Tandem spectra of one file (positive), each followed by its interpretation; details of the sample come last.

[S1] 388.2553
(87.0441,4), (89.0598,100) (C4H9O2+), (90.0633,3), (133.0859,67) (C6H13O3+), (134.0893,3), (163.0755,10) (C10H11O2+), (177.1122,19) (C8H17O4+), (221.1386,2), (283.1741,2), (371.2278,29) (C16H35O9+), (372.2301,4)
ID: [M+NH4]+ of C16H34O9: Octaethylene glycol, OCCOCCOCCOCCOCCOCCOCCOCCO, or an isomer much like it. Class: Organooxygen compounds. RT 65 s.
Possible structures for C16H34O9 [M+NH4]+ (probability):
- Octaethylene glycol, OCCOCCOCCOCCOCCOCCOCCOCCO (0.45)
- other (0.55)

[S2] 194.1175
(89.0598,49), (93.0698,4) (C7H9+), (95.0855,5) (C7H11+), (105.0697,4) (C8H9+), (107.0492,9) (C7H7O+), (107.0855,7) (C8H11+), (121.1013,6) (C9H13+), (133.0648,5) (C9H9O+), (133.0859,14), (135.0441,46) (C8H7O2+), (135.0804,8) (C9H11O+), (135.1167,5) (C10H15+), (136.0476,4), (141.9706,5), (142.9783,6), (149.0598,5) (C9H9O2+), (149.0961,5) (C10H13O+), (161.0601,5), (170.9732,16), (177.0910,4) (C11H13O2+), (177.1635,8), (194.1176,100) (precursor)
ID: Ion formula C11H16NO2+; adduct and structure open. RT 20 s.

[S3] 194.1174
(89.0598,59), (91.0541,4) (C7H7+), (93.0700,5) (C7H9+), (105.0698,5) (C8H9+), (107.0491,8) (C7H7O+), (107.0857,5) (C8H11+), (121.1013,5) (C9H13+), (133.0650,5) (C9H9O+), (133.0860,18), (133.1010,5) (C10H13+), (135.0440,45) (C8H7O2+), (135.0804,7) (C9H11O+), (136.0476,5), (141.9702,6), (142.9783,6), (149.0124,3), (149.0596,6) (C9H9O2+), (149.0961,7) (C10H13O+), (167.0705,5), (170.9729,15), (177.1638,8), (194.1176,100) (precursor)
ID: Ion formula C11H16NO2+; adduct and structure open. RT 41 s.

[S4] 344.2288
(89.0597,46) (C4H9O2+), (105.0335,66) (C7H5O+), (106.0369,6), (133.0859,31) (C6H13O3+), (163.0754,100) (C10H11O2+), (164.0788,16), (177.1121,8) (C8H17O4+), (327.2011,15) (C14H31O8+)
ID: [M+NH4]+ of C14H30O8: heptaethylene glycol, OCCOCCOCCOCCOCCOCCOCCO, or an isomer much like it. RT 59 s.
Possible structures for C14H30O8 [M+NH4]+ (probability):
- heptaethylene glycol, OCCOCCOCCOCCOCCOCCOCCO (0.44)
- other (0.56)

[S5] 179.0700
(88.0217,5), (95.0494,5) (C6H7O+), (95.0605,14), (95.0856,3), (105.0336,100) (C7H5O+), (106.0372,8), (119.0492,5) (C8H7O+), (133.1013,2), (137.0823,51), (147.0444,8) (C9H7O2+), (161.0602,4), (179.0670,6)
ID: Ion formula C10H11O3+; adduct and structure open. RT 6 s.

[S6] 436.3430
(90.9766,21), (102.9154,5), (149.0235,100) (C8H5O3+), (163.1309,6), (167.0342,22) (C8H7O4+), (212.9476,5), (220.9343,6)
ID: C26H46NO4+; most likely C26H42O4 as [M+NH4]+. No structure assigned. RT 17 s.

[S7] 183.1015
(81.0700,23) (C6H9+), (83.0494,8) (C5H7O+), (93.0700,22) (C7H9+), (95.0493,70) (C6H7O+), (95.0857,42) (C7H11+), (97.0649,27) (C6H9O+), (99.0440,26) (C5H7O2+), (105.0337,66) (C7H5O+), (109.0647,9) (C7H9O+), (109.1012,20) (C8H13+), (119.0856,16) (C9H11+), (123.0442,100) (C7H7O2+), (123.0801,40) (C8H11O+), (125.0597,35) (C7H9O2+), (137.0962,34) (C9H13O+), (140.0471,14) (C7H8O3+•), (141.0906,9) (C8H13O2+), (147.0805,17) (C10H11O+), (155.0704,35) (C8H11O3+), (165.0912,49) (C10H13O2+), (169.0502,8), (183.1009,23) (precursor)
ID: Ion formula C10H15O3+; adduct and structure open. RT 7 s.

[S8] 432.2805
(87.0441,7) (C4H7O2+), (89.0598,100) (C4H9O2+), (90.0632,3), (133.0859,69) (C6H13O3+), (134.0891,3), (177.1117,15) (C8H17O4+), (221.1388,3), (415.2547,22) (C18H39O10+), (416.2566,3)
ID: [M+NH4]+ of C18H38O10: Nonaethylene glycol, OCCOCCOCCOCCOCCOCCOCCOCCOCCO, or an isomer much like it. Class: Organooxygen compounds. RT 66 s.
Possible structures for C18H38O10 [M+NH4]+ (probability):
- Nonaethylene glycol, OCCOCCOCCOCCOCCOCCOCCOCCOCCO (0.44)
- other (0.56)

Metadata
MS platform: Q Exactive
Method: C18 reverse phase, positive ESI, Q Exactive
Run type: blank
